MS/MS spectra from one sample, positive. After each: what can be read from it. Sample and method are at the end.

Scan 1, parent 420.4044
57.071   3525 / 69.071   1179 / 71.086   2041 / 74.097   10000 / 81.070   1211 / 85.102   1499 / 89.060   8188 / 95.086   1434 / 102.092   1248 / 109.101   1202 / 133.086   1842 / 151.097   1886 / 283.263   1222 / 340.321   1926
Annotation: Composition C24H54NO4+; not identified further. Estimated probability 0.98. Elutes at 11.1 min.
Peaks:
57.071 C4H9+
69.071 C5H9+
71.086 C5H11+
81.070 C6H9+
85.102 C6H13+
95.086 C7H11+
109.101 C8H13+
151.097 C6H15O4+
340.321 C21H42NO2+

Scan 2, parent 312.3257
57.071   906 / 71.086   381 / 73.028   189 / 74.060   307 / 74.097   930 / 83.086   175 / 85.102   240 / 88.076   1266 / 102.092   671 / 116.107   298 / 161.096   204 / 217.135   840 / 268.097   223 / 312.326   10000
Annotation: Likely formula C20H41NO ([M+H]+, ion C20H42NO+). Estimated probability 0.97. Elutes at 11.1 min.
Peaks:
57.071 C4H9+
71.086 C5H11+
74.060 C3H8NO+
74.097 C4H12N+
83.086 C6H11+
85.102 C6H13+
88.076 C4H10NO+
102.092 C5H12NO+
116.107 C6H14NO+
312.326 C20H42NO+ precursor
Candidates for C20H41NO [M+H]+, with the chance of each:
Icosanamide, CCCCCCCCCCCCCCCCCCCC(N)=O 19%
none of these 81%

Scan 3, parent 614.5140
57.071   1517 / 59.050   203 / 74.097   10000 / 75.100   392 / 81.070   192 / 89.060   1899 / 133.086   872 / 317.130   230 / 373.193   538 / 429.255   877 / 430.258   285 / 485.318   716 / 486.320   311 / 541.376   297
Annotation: Composition C39H68NO4+; not identified further. Estimated probability 0.99. Elutes at 11.2 min.
Peaks:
57.071 C4H9+

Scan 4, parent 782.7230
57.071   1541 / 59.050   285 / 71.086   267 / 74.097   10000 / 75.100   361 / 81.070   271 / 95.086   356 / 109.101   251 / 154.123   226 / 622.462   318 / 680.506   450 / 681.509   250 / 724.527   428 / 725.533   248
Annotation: Composition C48H96NO6+; not identified further. Estimated probability 0.94. Elutes at 12.0 min.
Peaks:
57.071 C4H9+

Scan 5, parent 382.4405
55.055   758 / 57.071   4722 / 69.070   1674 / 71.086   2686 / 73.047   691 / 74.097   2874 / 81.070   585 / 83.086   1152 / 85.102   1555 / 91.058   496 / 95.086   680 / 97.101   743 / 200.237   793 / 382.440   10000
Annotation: Composition C26H56N+; not identified further. Estimated probability 0.99. Elutes at 12.3 min.
Peaks:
55.055 C4H7+
57.071 C4H9+
69.070 C5H9+
71.086 C5H11+
74.097 C4H12N+
83.086 C6H11+
85.102 C6H13+
97.101 C7H13+
200.237 C13H30N+
382.440 C26H56N+ precursor

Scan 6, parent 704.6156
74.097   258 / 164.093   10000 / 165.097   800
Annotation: [M+Na]+ of Cer 42:1;O4, C42H83NO5. This ion alone may not settle the call. Estimated probability 0.92. Elutes at 12.7 min.
Peaks:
164.093 C6H14NO4+

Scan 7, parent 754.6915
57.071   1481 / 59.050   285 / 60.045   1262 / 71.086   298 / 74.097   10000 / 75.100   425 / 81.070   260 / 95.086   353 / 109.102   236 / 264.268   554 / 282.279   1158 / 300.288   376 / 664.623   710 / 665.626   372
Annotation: Composition C46H92NO6+; not identified further. Estimated probability 0.98. Elutes at 12.7 min.
Peaks:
57.071 C4H9+
264.268 C18H34N+
282.279 C18H36NO+
664.623 C42H82NO4+

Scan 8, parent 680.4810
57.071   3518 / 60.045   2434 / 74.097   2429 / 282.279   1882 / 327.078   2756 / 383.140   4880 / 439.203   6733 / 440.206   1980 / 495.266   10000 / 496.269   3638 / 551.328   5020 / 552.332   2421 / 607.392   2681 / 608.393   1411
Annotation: Composition C42H67NO4P+; not identified further. Estimated probability 0.94. Elutes at 13.0 min.
Peaks:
57.071 C4H9+
282.279 C18H36NO+
327.078 C18H16O4P+
383.140 C22H24O4P+
439.203 C26H32O4P+
495.266 C30H40O4P+
551.328 C34H48O4P+
607.392 C38H56O4P+

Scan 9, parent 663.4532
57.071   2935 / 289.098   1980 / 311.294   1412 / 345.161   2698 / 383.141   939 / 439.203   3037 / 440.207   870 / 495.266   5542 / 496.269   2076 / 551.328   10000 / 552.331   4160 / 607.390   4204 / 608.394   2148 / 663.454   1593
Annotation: [M+H]+ of C42H63O4P. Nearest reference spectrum Tris(2,4-di-tert-butylphenyl)phosphate, CC(C)(C)c1ccc(OP(=O)(Oc2ccc(C(C)(C)C)cc2C(C)(C)C)Oc2ccc(C(C)(C)C)cc2C(C)(C)C)c(C(C)(C)C)c1; the fit is partial, so an isomer is as likely. Elutes at 13.5 min.
Peaks:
383.141 C22H24O4P+
439.203 C26H32O4P+
495.266 C30H40O4P+
551.328 C34H48O4P+
607.390 C38H56O4P+
663.454 C42H64O4P+ precursor

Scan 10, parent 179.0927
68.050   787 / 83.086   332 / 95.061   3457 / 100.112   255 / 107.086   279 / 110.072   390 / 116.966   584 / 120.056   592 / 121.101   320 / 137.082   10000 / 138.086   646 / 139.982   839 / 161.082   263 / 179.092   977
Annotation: Composition C8H11N4O+; not identified further. Estimated probability 1.00. Elutes at 15.2 min.
Peaks:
68.050 C4H6N+
95.061 C5H7N2+
120.056 C6H6N3+
137.082 C6H9N4+
179.092 C8H11N4O+ precursor

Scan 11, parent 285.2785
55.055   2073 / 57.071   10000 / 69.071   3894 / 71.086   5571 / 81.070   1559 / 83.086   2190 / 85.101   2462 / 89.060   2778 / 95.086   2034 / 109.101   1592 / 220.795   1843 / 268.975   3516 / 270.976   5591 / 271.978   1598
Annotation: Likely formula C18H36O2 ([M+H]+, ion C18H37O2+). Estimated probability 0.95. Elutes at 15.5 min.
Peaks:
55.055 C4H7+
57.071 C4H9+
69.071 C5H9+
71.086 C5H11+
81.070 C6H9+
83.086 C6H11+
85.101 C6H13+
95.086 C7H11+
109.101 C8H13+

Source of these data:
Source given for the study: environmental samples
Instrument: Q Exactive HF
Preparation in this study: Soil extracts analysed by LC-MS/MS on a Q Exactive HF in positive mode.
Method: positive mode LC-MS/MS, Q Exactive HF
Material: forest soil
Setting: forest
Dataset: Tuebingen Forest Soil Meta-Metabolome
Keywords: Soil, Meta-Metabolome
